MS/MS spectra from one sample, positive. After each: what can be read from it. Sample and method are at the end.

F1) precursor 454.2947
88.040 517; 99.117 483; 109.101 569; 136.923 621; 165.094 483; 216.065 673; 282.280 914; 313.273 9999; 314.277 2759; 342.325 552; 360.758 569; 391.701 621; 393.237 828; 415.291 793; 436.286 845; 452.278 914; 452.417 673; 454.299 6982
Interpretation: lysophosphatidylethanolamine; LPE 16:0; C21H44NO7P; [M+H]+. It comes off at 5.9 min.
Fragment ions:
  88.040 = C3H6NO2+
  99.117 = C7H15+
  109.101 = C8H13+
  282.280 = C18H36NO+
  313.273 = C19H37O3+
  393.237 = C19H38O6P+ (C2H7NO lost)
  436.286 = C21H43NO6P+ (H2O lost)

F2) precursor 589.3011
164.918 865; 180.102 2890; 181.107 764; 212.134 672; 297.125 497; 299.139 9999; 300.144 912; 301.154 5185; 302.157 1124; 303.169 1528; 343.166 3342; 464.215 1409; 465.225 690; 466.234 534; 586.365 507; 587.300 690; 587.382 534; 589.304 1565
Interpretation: Likely formula C33H40N4O6 ([M+H]+, ion C33H41N4O6+). Class: Tetrapyrroles and derivatives. Confidence 0.96. It comes off at 5.9 min.
Ranked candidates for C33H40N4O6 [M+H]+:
  C=CC1=C(C)C(Cc2[nH]c(Cc3[nH]c(CC4NC(=O)C(C)=C4C=C)c(C)c3CCC(=O)O)c(CCC(=O)O)c2C)NC1=O 0.21
  something else 0.79
Fragment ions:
  180.102 = C10H14NO2+
  297.125 = C17H17N2O3+
  299.139 = C17H19N2O3+
  301.154 = C17H21N2O3+
  303.169 = C17H23N2O3+
  343.166 = C19H23N2O4+
  464.215 = C26H30N3O5+
  465.225 = C28H33O6+
  466.234 = C26H32N3O5+
  589.304 = C33H41N4O6+ precursor

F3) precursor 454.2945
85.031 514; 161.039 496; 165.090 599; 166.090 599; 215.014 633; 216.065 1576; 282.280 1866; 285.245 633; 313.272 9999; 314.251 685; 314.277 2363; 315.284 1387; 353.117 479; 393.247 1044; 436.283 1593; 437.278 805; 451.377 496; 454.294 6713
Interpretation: Fragments are those of a lysophosphatidylethanolamine. Mass fits LPE 16:0, C21H44NO7P, as [M+H]+. It comes off at 5.9 min.
Fragment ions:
  165.090 = C10H13O2+
  282.280 = C18H36NO+
  313.272 = C19H37O3+
  436.283 = C21H43NO6P+ (H2O lost)
  454.294 = C21H45NO7P+ precursor

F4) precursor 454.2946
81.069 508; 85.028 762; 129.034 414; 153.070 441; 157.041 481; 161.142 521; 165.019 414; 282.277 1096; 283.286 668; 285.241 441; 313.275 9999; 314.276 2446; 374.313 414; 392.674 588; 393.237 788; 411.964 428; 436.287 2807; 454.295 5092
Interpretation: LPE 16:0, C21H44NO7P, [M+H]+; lysophosphatidylethanolamine by its class-specific fragments. It comes off at 5.9 min.
Fragment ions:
  81.069 = C6H9+
  85.028 = C4H5O2+
  129.034 = C9H5O+
  153.070 = C12H9+
  165.019 = C8H5O4+
  285.241 = C17H33O3+
  313.275 = C19H37O3+
  454.295 = C21H45NO7P+ precursor

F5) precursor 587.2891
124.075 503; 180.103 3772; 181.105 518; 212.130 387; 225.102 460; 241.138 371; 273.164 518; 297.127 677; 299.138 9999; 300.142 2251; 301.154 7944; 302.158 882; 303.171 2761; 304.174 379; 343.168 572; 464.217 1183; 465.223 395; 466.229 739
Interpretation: Likely formula C33H38N4O6 ([M+H]+, ion C33H39N4O6+). Class: Tetrapyrroles and derivatives. Confidence 0.94. It comes off at 6.0 min.
Ranked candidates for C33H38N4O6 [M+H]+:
  C=CC1=C(C)C(=Cc2[nH]c(Cc3[nH]c(CC4NC(=O)C(C)=C4C=C)c(C)c3CCC(=O)O)c(CCC(=O)O)c2C)NC1=O 0.44
  something else 0.56
Fragment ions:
  124.075 = C7H10NO+
  180.103 = C10H14NO2+
  225.102 = C14H13N2O+
  273.164 = C21H21+
  297.127 = C22H17O+
  299.138 = C17H19N2O3+
  301.154 = C17H21N2O3+
  303.171 = C17H23N2O3+
  343.168 = C24H23O2+
  464.217 = C26H30N3O5+

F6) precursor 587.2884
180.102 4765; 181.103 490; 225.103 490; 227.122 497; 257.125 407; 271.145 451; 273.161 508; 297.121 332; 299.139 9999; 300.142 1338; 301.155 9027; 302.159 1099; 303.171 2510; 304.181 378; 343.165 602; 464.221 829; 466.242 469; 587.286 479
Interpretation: Likely formula C33H38N4O6 ([M+H]+, ion C33H39N4O6+). Class: Tetrapyrroles and derivatives. Confidence 0.94. It comes off at 6.0 min.
Ranked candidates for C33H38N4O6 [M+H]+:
  C=CC1=C(C)C(=Cc2[nH]c(Cc3[nH]c(CC4NC(=O)C(C)=C4C=C)c(C)c3CCC(=O)O)c(CCC(=O)O)c2C)NC1=O 0.44
  something else 0.56
Fragment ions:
  180.102 = C10H14NO2+
  225.103 = C14H13N2O+
  257.125 = C10H17N4O4+
  271.145 = C16H19N2O2+
  273.161 = C16H21N2O2+
  299.139 = C17H19N2O3+
  301.155 = C17H21N2O3+
  303.171 = C17H23N2O3+
  343.165 = C19H23N2O4+
  587.286 = C33H39N4O6+ precursor

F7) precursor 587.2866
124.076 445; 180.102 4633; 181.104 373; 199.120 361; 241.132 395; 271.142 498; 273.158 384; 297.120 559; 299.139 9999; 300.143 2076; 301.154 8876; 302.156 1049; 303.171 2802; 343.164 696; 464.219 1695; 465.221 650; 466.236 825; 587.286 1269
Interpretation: Likely formula C33H38N4O6 ([M+H]+, ion C33H39N4O6+). Class: Tetrapyrroles and derivatives. Confidence 0.95. It comes off at 6.0 min.
Ranked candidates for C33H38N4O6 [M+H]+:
  C=CC1=C(C)C(=Cc2[nH]c(Cc3[nH]c(CC4NC(=O)C(C)=C4C=C)c(C)c3CCC(=O)O)c(CCC(=O)O)c2C)NC1=O 0.44
  something else 0.56
Fragment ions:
  124.076 = C7H10NO+
  180.102 = C10H14NO2+
  297.120 = C12H17N4O5+
  299.139 = C17H19N2O3+
  301.154 = C17H21N2O3+
  303.171 = C17H23N2O3+
  343.164 = C19H23N2O4+
  587.286 = C33H39N4O6+ precursor

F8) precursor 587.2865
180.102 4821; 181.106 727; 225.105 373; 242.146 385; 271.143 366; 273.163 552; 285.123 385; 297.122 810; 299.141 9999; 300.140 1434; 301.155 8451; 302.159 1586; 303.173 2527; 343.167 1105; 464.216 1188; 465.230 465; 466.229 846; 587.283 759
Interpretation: Likely formula C33H38N4O6 ([M+H]+, ion C33H39N4O6+). Class: Tetrapyrroles and derivatives. Confidence 0.94. It comes off at 6.0 min.
Ranked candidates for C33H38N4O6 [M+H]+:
  C=CC1=C(C)C(=Cc2[nH]c(Cc3[nH]c(CC4NC(=O)C(C)=C4C=C)c(C)c3CCC(=O)O)c(CCC(=O)O)c2C)NC1=O 0.44
  something else 0.56
Fragment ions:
  180.102 = C10H14NO2+
  273.163 = C21H21+
  297.122 = C17H17N2O3+
  299.141 = C17H19N2O3+
  300.140 = C21H18NO+
  301.155 = C17H21N2O3+
  464.216 = C26H30N3O5+
  587.283 = C33H39N4O6+ precursor

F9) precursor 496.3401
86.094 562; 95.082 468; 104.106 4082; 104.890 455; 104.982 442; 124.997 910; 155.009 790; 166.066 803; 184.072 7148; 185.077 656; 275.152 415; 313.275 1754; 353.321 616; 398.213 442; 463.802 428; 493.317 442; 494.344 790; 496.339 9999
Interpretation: The ion is C24H51NO7P+. Class: Glycerophospholipids. Confidence 1.00. It comes off at 6.1 min.
Fragment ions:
  104.106 = C5H14NO+
  166.066 = C12H8N+
  184.072 = C5H15NO4P+
  313.275 = C19H37O3+
  496.339 = C24H51NO7P+ precursor

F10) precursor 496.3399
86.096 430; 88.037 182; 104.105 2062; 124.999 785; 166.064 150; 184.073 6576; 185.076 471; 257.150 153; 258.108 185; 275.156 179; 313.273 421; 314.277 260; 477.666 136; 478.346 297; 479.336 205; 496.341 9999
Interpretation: The ion is C24H51NO7P+. Class: Glycerophospholipids. Confidence 0.99. It comes off at 6.1 min.
Fragment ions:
  86.096 = C5H12N+
  124.999 = C2H6O4P+
  184.073 = C5H15NO4P+
  313.273 = C19H37O3+
  496.341 = C24H51NO7P+ precursor

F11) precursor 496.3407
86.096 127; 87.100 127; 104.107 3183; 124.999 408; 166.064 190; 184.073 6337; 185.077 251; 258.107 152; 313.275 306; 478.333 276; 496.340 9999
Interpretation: Fragments are those of a lysophosphatidylcholine. Mass fits LPC 16:0, C24H50NO7P, as [M+H]+. The spectrum gives chain length, not branching or attachment site. It comes off at 6.1 min.
Fragment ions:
  104.107 = C5H14NO+
  124.999 = C2H6O4P+
  184.073 = C5H15NO4P+
  313.275 = C19H37O3+
  478.333 = C24H49NO6P+ (H2O lost)
  496.340 = C24H51NO7P+ precursor

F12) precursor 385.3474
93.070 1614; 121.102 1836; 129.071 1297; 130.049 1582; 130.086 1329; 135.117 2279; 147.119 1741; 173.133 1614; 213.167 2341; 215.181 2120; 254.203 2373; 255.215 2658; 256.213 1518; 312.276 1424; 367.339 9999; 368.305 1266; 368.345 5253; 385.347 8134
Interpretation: The ion is C27H45O+. Class: Steroids and steroid derivatives. Confidence 0.98. It comes off at 6.2 min.
Fragment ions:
  93.070 = C7H9+
  121.102 = C9H13+
  129.071 = C10H9+
  135.117 = C10H15+
  173.133 = C13H17+
  215.181 = C16H23+
  367.339 = C27H43+ (H2O lost)
  385.347 = C27H45O+ precursor

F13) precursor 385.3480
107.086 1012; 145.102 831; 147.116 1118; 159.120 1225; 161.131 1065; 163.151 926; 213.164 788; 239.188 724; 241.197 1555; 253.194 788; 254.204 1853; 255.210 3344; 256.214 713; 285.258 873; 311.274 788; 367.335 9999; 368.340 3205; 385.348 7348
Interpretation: The ion is C27H45O+. Class: Steroids and steroid derivatives. Confidence 0.99. It comes off at 6.2 min.
Ranked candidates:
  CC(C)CCCC(C)C1CCC2=C3CCC4CC(O)CCC4(C)C3CC(O)C21C as [M+H-H2O]+ 0.07
  CC(C)CCCC(C)C1CCC2=C3CCC4CC(O)CCC4(C)C3(O)CCC21C as [M+H-H2O]+ 0.06
  CC(C)CCCC(C)C1CC(O)C2C3=C(CCC12C)C1(C)CCC(O)CC1CC3 as [M+H-H2O]+ 0.05
  Vitamin D3, C=C1CCC(O)CC1=CC=C1CCCC2(C)C1CCC2C(C)CCCC(C)C as [M+H]+ 0.03
  something else 0.79
Fragment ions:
  107.086 = C8H11+
  145.102 = C11H13+
  147.116 = C11H15+
  213.164 = C16H21+
  241.197 = C18H25+
  255.210 = C19H27+
  285.258 = C21H33+
  311.274 = C23H35+ (C4H10O lost)
  367.335 = C27H43+ (H2O lost)
  385.348 = C27H45O+ precursor

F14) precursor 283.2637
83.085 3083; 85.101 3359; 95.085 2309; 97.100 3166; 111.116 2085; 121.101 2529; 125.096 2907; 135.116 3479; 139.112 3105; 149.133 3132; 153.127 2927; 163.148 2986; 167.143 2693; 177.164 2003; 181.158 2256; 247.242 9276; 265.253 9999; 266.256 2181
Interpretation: The ion is C18H35O2+. Confidence 1.00. It comes off at 6.3 min.
Fragment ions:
  83.085 = C6H11+
  85.101 = C6H13+
  95.085 = C7H11+
  97.100 = C7H13+
  111.116 = C8H15+
  121.101 = C9H13+
  125.096 = C8H13O+
  135.116 = C10H15+
  139.112 = C9H15O+
  149.133 = C11H17+
  153.127 = C10H17O+
  167.143 = C11H19O+
  181.158 = C12H21O+
  247.242 = C18H31+ (2 H2O lost)
  265.253 = C18H33O+ (H2O lost)

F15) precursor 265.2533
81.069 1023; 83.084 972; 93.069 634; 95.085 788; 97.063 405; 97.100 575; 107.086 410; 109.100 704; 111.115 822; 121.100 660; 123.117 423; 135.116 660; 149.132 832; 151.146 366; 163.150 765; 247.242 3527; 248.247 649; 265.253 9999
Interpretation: The ion is C18H33O+. Class: Fatty Acyls. Confidence 1.00. It comes off at 6.3 min.
Fragment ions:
  81.069 = C6H9+
  93.069 = C7H9+
  95.085 = C7H11+
  107.086 = C8H11+
  123.117 = C9H15+
  135.116 = C10H15+
  149.132 = C11H17+
  163.150 = C12H19+
  247.242 = C18H31+ (H2O lost)
  265.253 = C18H33O+ precursor

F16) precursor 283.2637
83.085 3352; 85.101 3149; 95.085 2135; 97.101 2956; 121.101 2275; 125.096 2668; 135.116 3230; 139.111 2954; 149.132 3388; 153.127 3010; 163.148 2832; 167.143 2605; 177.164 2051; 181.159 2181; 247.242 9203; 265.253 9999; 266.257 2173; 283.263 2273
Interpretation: The ion is C18H35O2+. Confidence 1.00. It comes off at 6.3 min.
Fragment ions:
  83.085 = C6H11+
  85.101 = C6H13+
  95.085 = C7H11+
  97.101 = C7H13+
  121.101 = C9H13+
  125.096 = C8H13O+
  135.116 = C10H15+
  139.111 = C9H15O+
  149.132 = C11H17+
  153.127 = C10H17O+
  167.143 = C11H19O+
  181.159 = C12H21O+
  247.242 = C18H31+ (2 H2O lost)
  265.253 = C18H33O+ (H2O lost)
  283.263 = C18H35O2+ precursor

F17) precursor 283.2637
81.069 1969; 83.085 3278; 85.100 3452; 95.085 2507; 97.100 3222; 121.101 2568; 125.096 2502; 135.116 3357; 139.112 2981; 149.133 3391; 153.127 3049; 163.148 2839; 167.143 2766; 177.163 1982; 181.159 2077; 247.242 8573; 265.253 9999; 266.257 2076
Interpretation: The ion is C18H35O2+. Confidence 1.00. It comes off at 6.3 min.
Fragment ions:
  81.069 = C6H9+
  83.085 = C6H11+
  85.100 = C6H13+
  95.085 = C7H11+
  97.100 = C7H13+
  121.101 = C9H13+
  125.096 = C8H13O+
  135.116 = C10H15+
  139.112 = C9H15O+
  149.133 = C11H17+
  153.127 = C10H17O+
  167.143 = C11H19O+
  181.159 = C12H21O+
  247.242 = C18H31+ (2 H2O lost)
  265.253 = C18H33O+ (H2O lost)

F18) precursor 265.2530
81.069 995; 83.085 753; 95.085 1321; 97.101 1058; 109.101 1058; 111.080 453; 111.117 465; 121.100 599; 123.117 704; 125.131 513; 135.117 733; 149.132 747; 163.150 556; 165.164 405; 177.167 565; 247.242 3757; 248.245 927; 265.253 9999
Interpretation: The ion is C18H33O+. Class: Fatty Acyls. Confidence 1.00. It comes off at 6.3 min.
Fragment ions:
  81.069 = C6H9+
  83.085 = C6H11+
  95.085 = C7H11+
  97.101 = C7H13+
  109.101 = C8H13+
  111.080 = C7H11O+
  111.117 = C8H15+
  121.100 = C9H13+
  123.117 = C9H15+
  125.131 = C9H17+
  135.117 = C10H15+
  149.132 = C11H17+
  165.164 = C12H21+
  247.242 = C18H31+ (H2O lost)
  265.253 = C18H33O+ precursor

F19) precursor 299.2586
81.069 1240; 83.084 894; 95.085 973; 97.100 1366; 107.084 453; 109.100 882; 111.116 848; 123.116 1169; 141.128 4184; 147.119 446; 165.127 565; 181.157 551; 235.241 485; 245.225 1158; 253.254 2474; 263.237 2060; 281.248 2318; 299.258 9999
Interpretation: The ion is C18H35O3+. Class: Fatty Acyls. Confidence 1.00. It comes off at 6.5 min.
Fragment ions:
  81.069 = C6H9+
  95.085 = C7H11+
  97.100 = C7H13+
  107.084 = C8H11+
  109.100 = C8H13+
  111.116 = C8H15+
  123.116 = C9H15+
  141.128 = C9H17O+
  235.241 = C17H31+ (CH2O2 + H2O lost)
  245.225 = C18H29+ (3 H2O lost)
  253.254 = C17H33O+ (CH2O2 lost)
  263.237 = C18H31O+ (2 H2O lost)
  281.248 = C18H33O2+ (H2O lost)
  299.258 = C18H35O3+ precursor

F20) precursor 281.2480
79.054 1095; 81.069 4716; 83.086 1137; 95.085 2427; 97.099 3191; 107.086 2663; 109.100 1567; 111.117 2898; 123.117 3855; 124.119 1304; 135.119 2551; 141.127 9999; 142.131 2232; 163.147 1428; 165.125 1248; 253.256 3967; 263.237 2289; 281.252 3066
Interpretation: The ion is C18H33O2+. Confidence 1.00. It comes off at 6.5 min.
Fragment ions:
  79.054 = C6H7+
  81.069 = C6H9+
  83.086 = C6H11+
  95.085 = C7H11+
  107.086 = C8H11+
  109.100 = C8H13+
  111.117 = C8H15+
  123.117 = C9H15+
  141.127 = C9H17O+
  163.147 = C12H19+
  263.237 = C18H31O+ (H2O lost)

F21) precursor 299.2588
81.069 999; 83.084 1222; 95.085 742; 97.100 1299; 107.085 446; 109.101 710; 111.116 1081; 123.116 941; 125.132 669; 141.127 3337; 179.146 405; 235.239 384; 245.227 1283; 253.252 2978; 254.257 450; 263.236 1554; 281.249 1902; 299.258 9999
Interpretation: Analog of FA 18:2; mass difference +18.0106, +H2O. That gives C18H35O3+. Treat the relationship as a lead only. It comes off at 6.5 min.
Fragment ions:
  81.069 = C6H9+
  95.085 = C7H11+
  97.100 = C7H13+
  107.085 = C8H11+
  109.101 = C8H13+
  111.116 = C8H15+
  123.116 = C9H15+
  125.132 = C9H17+
  141.127 = C9H17O+
  245.227 = C18H29+ (3 H2O lost)
  263.236 = C18H31O+ (2 H2O lost)
  281.249 = C18H33O2+ (H2O lost)
  299.258 = C18H35O3+ precursor

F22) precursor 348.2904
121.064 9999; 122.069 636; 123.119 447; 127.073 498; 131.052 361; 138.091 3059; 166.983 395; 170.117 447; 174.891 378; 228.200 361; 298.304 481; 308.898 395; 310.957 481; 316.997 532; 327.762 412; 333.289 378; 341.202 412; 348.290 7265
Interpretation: The ion is C22H38NO2+. Class: Phenols. Confidence 0.99. It comes off at 6.6 min.
Fragment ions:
  121.064 = C8H9O+
  138.091 = C8H12NO+
  170.117 = C9H16NO2+
  348.290 = C22H38NO2+ precursor

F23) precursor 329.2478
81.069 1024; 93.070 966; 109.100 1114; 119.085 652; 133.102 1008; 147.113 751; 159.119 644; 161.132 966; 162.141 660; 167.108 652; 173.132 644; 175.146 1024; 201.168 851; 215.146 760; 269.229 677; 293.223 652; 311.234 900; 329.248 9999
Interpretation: The ion is C22H33O2+. Confidence 1.00. It comes off at 7.0 min.
Fragment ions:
  81.069 = C6H9+
  93.070 = C7H9+
  109.100 = C8H13+
  119.085 = C9H11+
  133.102 = C10H13+
  161.132 = C12H17+
  167.108 = C10H15O2+
  173.132 = C13H17+
  269.229 = C20H29+ (C2H4O2 lost)
  329.248 = C22H33O2+ precursor

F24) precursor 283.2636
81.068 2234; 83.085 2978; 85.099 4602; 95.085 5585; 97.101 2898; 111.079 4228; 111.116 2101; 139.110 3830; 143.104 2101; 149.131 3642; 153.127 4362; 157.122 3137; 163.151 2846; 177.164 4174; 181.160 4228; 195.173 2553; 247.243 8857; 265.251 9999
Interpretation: The ion is C18H35O2+. Confidence 1.00. It comes off at 7.6 min.
Fragment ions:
  83.085 = C6H11+
  95.085 = C7H11+
  97.101 = C7H13+
  111.116 = C8H15+
  149.131 = C11H17+
  153.127 = C10H17O+
  157.122 = C9H17O2+
  181.160 = C12H21O+
  195.173 = C13H23O+ (C5H12O lost)
  247.243 = C18H31+ (2 H2O lost)
  265.251 = C18H33O+ (H2O lost)

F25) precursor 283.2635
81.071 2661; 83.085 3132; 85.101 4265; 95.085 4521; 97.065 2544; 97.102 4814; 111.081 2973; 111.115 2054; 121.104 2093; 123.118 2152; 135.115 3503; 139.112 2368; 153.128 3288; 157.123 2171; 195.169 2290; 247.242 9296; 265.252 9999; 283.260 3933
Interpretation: The ion is C18H35O2+. Confidence 1.00. It comes off at 7.6 min.
Fragment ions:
  81.071 = C6H9+
  83.085 = C6H11+
  85.101 = C6H13+
  95.085 = C7H11+
  97.065 = C6H9O+
  97.102 = C7H13+
  111.081 = C7H11O+
  123.118 = C9H15+
  139.112 = C9H15O+
  153.128 = C10H17O+
  157.123 = C9H17O2+
  247.242 = C18H31+ (2 H2O lost)
  265.252 = C18H33O+ (H2O lost)

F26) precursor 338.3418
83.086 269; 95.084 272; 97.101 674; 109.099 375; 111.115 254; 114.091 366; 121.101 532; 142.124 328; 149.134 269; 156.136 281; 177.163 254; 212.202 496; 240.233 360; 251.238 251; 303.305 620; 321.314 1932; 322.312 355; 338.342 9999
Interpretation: Likely formula C22H43NO ([M+H]+, ion C22H44NO+). Class: Fatty Acyls. Confidence 0.96. It comes off at 8.3 min.
Fragment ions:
  83.086 = C6H11+
  97.101 = C7H13+
  114.091 = C6H12NO+
  121.101 = C9H13+
  142.124 = C8H16NO+
  177.163 = C13H21+
  212.202 = C13H26NO+
  240.233 = C15H30NO+ (C7H14 lost)
  251.238 = C17H31O+ (C5H13N lost)
  303.305 = C22H39+ (H2O + NH3 lost)
  321.314 = C22H41O+ (NH3 lost)
  322.312 = C21H40NO+ (CH4 lost)
  338.342 = C22H44NO+ precursor

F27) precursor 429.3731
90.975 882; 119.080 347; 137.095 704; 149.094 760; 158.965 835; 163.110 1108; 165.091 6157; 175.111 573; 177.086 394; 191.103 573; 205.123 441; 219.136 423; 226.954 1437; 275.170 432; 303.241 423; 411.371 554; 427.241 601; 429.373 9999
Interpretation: The ion is C29H49O2+. Confidence 0.98. It comes off at 9.1 min.
Fragment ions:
  137.095 = C9H13O+
  165.091 = C10H13O2+
  175.111 = C12H15O+
  205.123 = C13H17O2+
  429.373 = C29H49O2+ precursor

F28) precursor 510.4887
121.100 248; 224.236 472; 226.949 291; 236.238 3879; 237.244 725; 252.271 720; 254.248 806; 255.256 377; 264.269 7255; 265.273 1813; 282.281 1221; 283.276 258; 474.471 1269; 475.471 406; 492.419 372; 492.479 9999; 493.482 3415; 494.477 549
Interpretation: Fragments are those of a ceramide. Mass fits Cer 32:1;O2, C32H63NO3, as [M+H]+. It comes off at 9.2 min.
Fragment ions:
  224.236 = C15H30N+
  236.238 = C16H30N+
  254.248 = C16H32NO+
  264.269 = C18H34N+
  282.281 = C18H36NO+
  474.471 = C32H60NO+ (2 H2O lost)
  492.479 = C32H62NO2+ (H2O lost)

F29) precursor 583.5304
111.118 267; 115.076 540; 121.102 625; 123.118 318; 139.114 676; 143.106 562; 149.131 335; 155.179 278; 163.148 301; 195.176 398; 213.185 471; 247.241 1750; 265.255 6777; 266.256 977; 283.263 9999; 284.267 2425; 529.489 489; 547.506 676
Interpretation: Likely formula C36H70O5 ([M+H]+, ion C36H71O5+). Class: Fatty Acyls. Confidence 0.95. It comes off at 9.4 min.
Ranked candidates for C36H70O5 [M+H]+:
  12-(12-hydroxyoctadecanoyloxy)octadecanoic acid, CCCCCCC(O)CCCCCCCCCCC(=O)OC(CCCCCC)CCCCCCCCCCC(=O)O 0.13
  12-(7-hydroxyoctadecanoyloxy)octadecanoic acid, CCCCCCCCCCCC(O)CCCCCC(=O)OC(CCCCCC)CCCCCCCCCCC(=O)O 0.06
  something else 0.81
Fragment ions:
  115.076 = C6H11O2+
  121.102 = C9H13+
  143.106 = C8H15O2+
  213.185 = C13H25O2+
  247.241 = C18H31+
  283.263 = C18H35O2+
  547.506 = C36H67O3+ (2 H2O lost)

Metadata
Sample origin: Homo sapiens
Mass spectrometer: impact
Method: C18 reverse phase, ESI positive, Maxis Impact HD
Time: day 12
Extract: ethanol-water (9:1)
Material: feces
Clinical group: healthy
Project: Malawi Legume Study
Accession: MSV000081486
